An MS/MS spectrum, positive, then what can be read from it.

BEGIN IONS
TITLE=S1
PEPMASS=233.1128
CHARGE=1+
72.081 100 C4H10N+
86.097 51 C5H12N+
186.113 15
128.071 14 C6H10NO2+
84.081 13 C5H10N+
216.087 7 C9H14NO5+ (loss of NH3)
170.081 7 C8H12NO3+ (loss of CH5NO2)
70.066 6 C4H8N+
214.107 6
168.102 6
END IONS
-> Likely formula C9H16N2O5 ([M+H]+, ion C9H17N2O5+). RT 21 s.

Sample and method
Source: Mus musculus
Acquired on: Q Exactive
Study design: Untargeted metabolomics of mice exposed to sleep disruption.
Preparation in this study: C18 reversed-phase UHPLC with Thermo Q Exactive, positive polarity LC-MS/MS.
Run details: method: C18 reversed-phase UHPLC, positive mode, Q Exactive; strain: C57BL/6N; treatment: sleep disruption (group not specified)
Dataset: ONR MouseStudy
